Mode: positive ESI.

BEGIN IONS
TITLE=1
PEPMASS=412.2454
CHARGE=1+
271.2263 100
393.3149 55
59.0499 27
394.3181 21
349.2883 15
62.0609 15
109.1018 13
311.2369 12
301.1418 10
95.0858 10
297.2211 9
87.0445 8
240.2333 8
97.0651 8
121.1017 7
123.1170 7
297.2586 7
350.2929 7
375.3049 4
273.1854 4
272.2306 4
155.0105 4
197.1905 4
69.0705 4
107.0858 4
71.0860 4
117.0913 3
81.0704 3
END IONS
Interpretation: Level 3: LPE 13:0 | C18H38NO7P | [M+H]+. RT = 13.7 min.
Annotated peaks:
301.1418 C11H26O7P+
240.2333 C15H30NO+
123.1170 C9H15+
121.1017 C9H13+
109.1018 C8H13+
97.0651 C6H9O+
95.0858 C7H11+
87.0445 C4H7O2+
62.0609 C2H8NO+
59.0499 C3H7O+

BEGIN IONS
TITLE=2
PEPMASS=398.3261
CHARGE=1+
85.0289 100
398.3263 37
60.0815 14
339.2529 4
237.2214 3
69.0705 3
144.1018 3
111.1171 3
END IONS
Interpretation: Level 3: CAR 16:1 | C23H43NO4 | [M+H]+. RT = 13.8 min.
Annotated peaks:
398.3263 C23H44NO4+ precursor
339.2529 C20H35O4+
85.0289 C4H5O2+
60.0815 C3H10N+

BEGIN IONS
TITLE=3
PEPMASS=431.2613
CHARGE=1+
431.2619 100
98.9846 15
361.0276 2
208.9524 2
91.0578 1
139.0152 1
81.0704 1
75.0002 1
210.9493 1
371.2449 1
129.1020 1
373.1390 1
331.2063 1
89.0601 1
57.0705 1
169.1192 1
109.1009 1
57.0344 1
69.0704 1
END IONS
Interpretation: Ion formula C20H40NaO8+; adduct and structure open. Another ion of the same compound would help confirm this. Estimated probability 0.90. RT = 14.1 min.
Annotated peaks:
431.2619 C20H40NaO8+ precursor
371.2449 C20H35O6+
81.0704 C6H9+

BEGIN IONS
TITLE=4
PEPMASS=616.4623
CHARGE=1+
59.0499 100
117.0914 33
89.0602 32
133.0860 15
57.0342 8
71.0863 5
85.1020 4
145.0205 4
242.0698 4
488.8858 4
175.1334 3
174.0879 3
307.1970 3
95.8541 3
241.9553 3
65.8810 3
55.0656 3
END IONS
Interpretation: [M+NH4]+ of C30H62O11: PPG (10), CC(O)COC(C)COC(C)COC(C)COC(C)COC(C)COC(C)COC(C)COC(C)COC(C)CO, or an isomer much like it. Class: Organooxygen compounds. Estimated probability 0.95. RT = 14.1 min.
Possible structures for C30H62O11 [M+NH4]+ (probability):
PPG (10), CC(O)COC(C)COC(C)COC(C)COC(C)COC(C)COC(C)COC(C)COC(C)COC(C)CO (34%)
something else (66%)
Annotated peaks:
133.0860 C6H13O3+
117.0914 C6H13O2+
89.0602 C4H9O2+
85.1020 C6H13+
71.0863 C5H11+
59.0499 C3H7O+
57.0342 C3H5O+

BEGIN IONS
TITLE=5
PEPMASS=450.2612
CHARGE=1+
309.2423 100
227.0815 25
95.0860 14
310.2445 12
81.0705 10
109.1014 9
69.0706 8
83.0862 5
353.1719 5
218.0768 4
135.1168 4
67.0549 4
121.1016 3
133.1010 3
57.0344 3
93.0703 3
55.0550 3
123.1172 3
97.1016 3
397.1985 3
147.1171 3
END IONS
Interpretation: [M+H]+ of LPE 16:2, C21H40NO7P (rule-based lipid annotation). The chain is known only by its carbons and double bonds. RT = 14.3 min.
Annotated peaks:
309.2423 C19H33O3+
109.1014 C8H13+
95.0860 C7H11+
83.0862 C6H11+
81.0705 C6H9+
69.0706 C5H9+

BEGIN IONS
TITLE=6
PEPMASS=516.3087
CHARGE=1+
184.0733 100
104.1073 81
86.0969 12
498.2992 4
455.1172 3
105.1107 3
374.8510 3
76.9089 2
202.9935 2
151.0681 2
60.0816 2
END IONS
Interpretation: Level 3: LPC 18:4 | C26H46NO7P | [M+H]+. Double-bond position and branching are not determined. RT = 14.6 min.
Annotated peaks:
184.0733 C5H15NO4P+
104.1073 C5H14NO+
86.0969 C5H12N+

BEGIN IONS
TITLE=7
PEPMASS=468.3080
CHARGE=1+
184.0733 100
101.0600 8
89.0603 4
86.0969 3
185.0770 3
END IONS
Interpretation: Ion formula C22H47NO7P+; adduct and structure open. Class: Glycerophospholipids. Estimated probability 1.00. RT = 14.6 min.
Annotated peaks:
184.0733 C5H15NO4P+
101.0600 C5H9O2+

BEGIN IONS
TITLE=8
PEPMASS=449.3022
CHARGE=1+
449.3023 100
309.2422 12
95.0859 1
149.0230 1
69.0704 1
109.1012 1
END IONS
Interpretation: Ion formula C28H42NaO3+; adduct and structure open. Another ion of the same compound would help confirm this. Estimated probability 0.93. RT = 14.7 min.
Annotated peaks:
449.3023 C28H42NaO3+ precursor
309.2422 C19H33O3+
149.0230 C8H5O3+
109.1012 C8H13+
95.0859 C7H11+
69.0704 C5H9+

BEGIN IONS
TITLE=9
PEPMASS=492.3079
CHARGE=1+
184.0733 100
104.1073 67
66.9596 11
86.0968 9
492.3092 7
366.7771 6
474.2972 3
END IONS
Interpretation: Fragments are those of a lysophosphatidylcholine. Mass fits LPC 16:2, C24H46NO7P, as [M+H]+. RT = 14.8 min.
Annotated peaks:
492.3092 C24H47NO7P+ precursor
184.0733 C5H15NO4P+
104.1073 C5H14NO+
86.0968 C5H12N+

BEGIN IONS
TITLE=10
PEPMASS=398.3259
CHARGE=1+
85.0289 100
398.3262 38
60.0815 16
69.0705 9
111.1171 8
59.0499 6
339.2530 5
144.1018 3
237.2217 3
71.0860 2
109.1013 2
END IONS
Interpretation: Level 3: CAR 16:1 | C23H43NO4 | [M+H]+. Double-bond position and branching are not determined. RT = 14.8 min.
Annotated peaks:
398.3262 C23H44NO4+ precursor
339.2530 C20H35O4+
111.1171 C8H15+
85.0289 C4H5O2+
69.0705 C5H9+
60.0815 C3H10N+
59.0499 C3H7O+

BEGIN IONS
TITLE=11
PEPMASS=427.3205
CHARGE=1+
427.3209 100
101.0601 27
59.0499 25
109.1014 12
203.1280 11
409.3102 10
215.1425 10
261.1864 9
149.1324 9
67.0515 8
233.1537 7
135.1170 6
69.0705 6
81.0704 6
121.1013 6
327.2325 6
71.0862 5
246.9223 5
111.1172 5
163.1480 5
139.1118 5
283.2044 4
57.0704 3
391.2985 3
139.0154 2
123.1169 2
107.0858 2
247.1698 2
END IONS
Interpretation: Ion formula C28H43O3+; adduct and structure open. Estimated probability 0.99. RT = 14.8 min.
Annotated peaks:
427.3209 C28H43O3+ precursor
409.3102 C28H41O2+
327.2325 C22H31O2+
261.1864 C17H25O2+
247.1698 C16H23O2+
233.1537 C15H21O2+
163.1480 C12H19+
149.1324 C11H17+
139.1118 C9H15O+
135.1170 C10H15+
123.1169 C9H15+
121.1013 C9H13+
111.1172 C8H15+
109.1014 C8H13+
107.0858 C8H11+
101.0601 C5H9O2+
81.0704 C6H9+
71.0862 C5H11+
69.0705 C5H9+
59.0499 C3H7O+
57.0704 C4H9+

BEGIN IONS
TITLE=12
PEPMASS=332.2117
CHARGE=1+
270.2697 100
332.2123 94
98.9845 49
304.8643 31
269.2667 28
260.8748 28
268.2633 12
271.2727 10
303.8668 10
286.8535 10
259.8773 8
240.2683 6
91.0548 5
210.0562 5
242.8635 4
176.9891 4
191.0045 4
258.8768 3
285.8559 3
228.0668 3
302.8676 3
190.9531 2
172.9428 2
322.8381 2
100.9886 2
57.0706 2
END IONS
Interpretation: No annotation. RT = 14.8 min

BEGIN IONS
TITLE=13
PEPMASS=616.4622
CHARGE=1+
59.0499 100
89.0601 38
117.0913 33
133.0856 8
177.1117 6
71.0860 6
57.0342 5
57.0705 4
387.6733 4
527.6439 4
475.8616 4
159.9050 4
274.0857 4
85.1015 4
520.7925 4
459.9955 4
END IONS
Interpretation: [M+NH4]+ of C30H62O11: PPG (10), CC(O)COC(C)COC(C)COC(C)COC(C)COC(C)COC(C)COC(C)COC(C)COC(C)CO, or an isomer much like it. Class: Organooxygen compounds. Estimated probability 0.95. RT = 14.9 min.
Possible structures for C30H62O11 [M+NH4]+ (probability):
PPG (10), CC(O)COC(C)COC(C)COC(C)COC(C)COC(C)COC(C)COC(C)COC(C)COC(C)CO (34%)
something else (66%)
Annotated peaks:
177.1117 C8H17O4+
133.0856 C6H13O3+
117.0913 C6H13O2+
89.0601 C4H9O2+
71.0860 C5H11+
59.0499 C3H7O+
57.0705 C4H9+
57.0342 C3H5O+

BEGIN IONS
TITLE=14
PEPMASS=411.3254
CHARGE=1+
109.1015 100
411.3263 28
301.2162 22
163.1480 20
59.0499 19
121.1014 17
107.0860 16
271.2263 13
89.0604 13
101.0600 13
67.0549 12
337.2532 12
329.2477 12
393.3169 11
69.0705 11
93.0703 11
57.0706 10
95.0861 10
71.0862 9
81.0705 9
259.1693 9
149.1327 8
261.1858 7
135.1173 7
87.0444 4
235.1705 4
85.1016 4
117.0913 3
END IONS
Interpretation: Ion formula C28H43O2+; adduct and structure open. Estimated probability 0.99. RT = 15.0 min.
Annotated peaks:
411.3263 C28H43O2+ precursor
393.3169 C28H41O+
337.2532 C24H33O+
329.2477 C22H33O2+
301.2162 C20H29O2+
261.1858 C17H25O2+
259.1693 C17H23O2+
235.1705 C15H23O2+
163.1480 C12H19+
149.1327 C11H17+
135.1173 C10H15+
121.1014 C9H13+
109.1015 C8H13+
107.0860 C8H11+
101.0600 C5H9O2+
95.0861 C7H11+
93.0703 C7H9+
87.0444 C4H7O2+
81.0705 C6H9+
71.0862 C5H11+
69.0705 C5H9+
67.0549 C5H7+
59.0499 C3H7O+
57.0706 C4H9+

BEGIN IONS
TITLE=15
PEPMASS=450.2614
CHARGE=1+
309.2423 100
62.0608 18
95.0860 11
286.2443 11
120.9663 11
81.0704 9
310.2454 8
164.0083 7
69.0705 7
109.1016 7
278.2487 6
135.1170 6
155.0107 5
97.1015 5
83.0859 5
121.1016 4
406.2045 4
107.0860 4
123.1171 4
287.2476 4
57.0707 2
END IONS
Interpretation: Lipid: LPE 16:2 (C21H40NO7P, [M+H]+). RT = 15.4 min.
Annotated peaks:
309.2423 C19H33O3+
278.2487 C18H32NO+
155.0107 C3H8O5P+
135.1170 C10H15+
121.1016 C9H13+
109.1016 C8H13+
97.1015 C7H13+
95.0860 C7H11+
83.0859 C6H11+
81.0704 C6H9+
69.0705 C5H9+
62.0608 C2H8NO+

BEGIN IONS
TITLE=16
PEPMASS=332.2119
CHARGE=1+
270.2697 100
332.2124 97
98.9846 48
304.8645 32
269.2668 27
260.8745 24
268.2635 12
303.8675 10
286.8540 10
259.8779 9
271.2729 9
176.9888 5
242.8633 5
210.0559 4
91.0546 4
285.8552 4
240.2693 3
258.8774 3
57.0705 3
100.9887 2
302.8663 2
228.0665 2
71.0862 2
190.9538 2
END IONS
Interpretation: Unassigned. RT = 15.8 min

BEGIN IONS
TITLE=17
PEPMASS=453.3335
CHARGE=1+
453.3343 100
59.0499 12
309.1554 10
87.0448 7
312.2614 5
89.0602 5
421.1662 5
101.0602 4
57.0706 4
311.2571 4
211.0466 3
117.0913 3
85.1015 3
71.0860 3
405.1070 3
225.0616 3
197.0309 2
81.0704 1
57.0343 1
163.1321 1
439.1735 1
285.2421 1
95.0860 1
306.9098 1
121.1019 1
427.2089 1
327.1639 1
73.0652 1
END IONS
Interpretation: Ion formula C28H46NaO3+; adduct and structure open. Another ion of the same compound would help confirm this. Estimated probability 0.97. RT = 15.9 min.
Annotated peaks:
453.3343 C28H46NaO3+ precursor
311.2571 C17H36NaO3+
121.1019 C9H13+
117.0913 C6H13O2+
101.0602 C5H9O2+
95.0860 C7H11+
87.0448 C4H7O2+
85.1015 C6H13+
81.0704 C6H9+
73.0652 C4H9O+
71.0860 C5H11+
59.0499 C3H7O+
57.0706 C4H9+
57.0343 C3H5O+

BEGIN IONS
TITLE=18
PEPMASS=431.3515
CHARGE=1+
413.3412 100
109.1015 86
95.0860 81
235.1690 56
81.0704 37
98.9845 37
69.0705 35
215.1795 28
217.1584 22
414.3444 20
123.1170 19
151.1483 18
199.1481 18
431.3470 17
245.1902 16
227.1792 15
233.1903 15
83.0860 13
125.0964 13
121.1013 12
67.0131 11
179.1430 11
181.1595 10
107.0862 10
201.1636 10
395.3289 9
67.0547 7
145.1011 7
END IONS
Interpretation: Ion formula C28H47O3+; adduct and structure open. Estimated probability 1.00. RT = 16.0 min.
Annotated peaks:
413.3412 C28H45O2+
245.1902 C17H25O+
235.1690 C15H23O2+
233.1903 C16H25O+
227.1792 C17H23+
217.1584 C15H21O+
215.1795 C16H23+
201.1636 C15H21+
199.1481 C15H19+
181.1595 C12H21O+
179.1430 C12H19O+
151.1483 C11H19+
145.1011 C11H13+
125.0964 C8H13O+
123.1170 C9H15+
121.1013 C9H13+
109.1015 C8H13+
107.0862 C8H11+
95.0860 C7H11+
83.0860 C6H11+
81.0704 C6H9+
69.0705 C5H9+
67.0547 C5H7+

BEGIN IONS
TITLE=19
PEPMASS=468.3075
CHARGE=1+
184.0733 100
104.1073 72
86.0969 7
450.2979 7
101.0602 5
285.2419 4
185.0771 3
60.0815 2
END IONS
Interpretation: lysophosphatidylcholine; LPC 14:0; C22H46NO7P; [M+H]+. RT = 16.0 min.
Annotated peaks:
450.2979 C22H45NO6P+
184.0733 C5H15NO4P+
104.1073 C5H14NO+
101.0602 C5H9O2+
86.0969 C5H12N+

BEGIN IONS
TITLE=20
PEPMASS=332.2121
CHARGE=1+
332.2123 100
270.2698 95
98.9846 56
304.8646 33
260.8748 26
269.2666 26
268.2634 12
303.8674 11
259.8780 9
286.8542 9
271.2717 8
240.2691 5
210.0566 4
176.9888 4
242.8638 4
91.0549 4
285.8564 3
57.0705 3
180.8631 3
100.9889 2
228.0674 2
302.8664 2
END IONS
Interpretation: Unknown. RT = 16.1 min

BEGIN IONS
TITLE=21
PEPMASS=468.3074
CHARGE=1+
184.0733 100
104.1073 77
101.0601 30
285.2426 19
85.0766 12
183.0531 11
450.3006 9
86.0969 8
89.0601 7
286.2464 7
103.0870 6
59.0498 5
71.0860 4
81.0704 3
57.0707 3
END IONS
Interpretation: lysophosphatidylcholine; LPC 14:0; C22H46NO7P; [M+H]+. RT = 16.6 min.
Annotated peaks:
450.3006 C22H45NO6P+
285.2426 C17H33O3+
184.0733 C5H15NO4P+
183.0531 C8H9NO4+•
104.1073 C5H14NO+
101.0601 C5H9O2+
89.0601 C4H9O2+
86.0969 C5H12N+
59.0498 C3H7O+

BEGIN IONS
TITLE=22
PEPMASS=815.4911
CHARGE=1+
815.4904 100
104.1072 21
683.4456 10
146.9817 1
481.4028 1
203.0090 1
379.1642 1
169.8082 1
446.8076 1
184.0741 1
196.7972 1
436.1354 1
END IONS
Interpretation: Unassigned. RT = 16.6 min

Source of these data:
Organism: Bathymodiolus azoricus
Instrument: Q Exactive
Preparation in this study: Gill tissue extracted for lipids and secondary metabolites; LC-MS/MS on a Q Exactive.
Run details: material: gill tissue
Data set: Bathymodiolus comp
MassIVE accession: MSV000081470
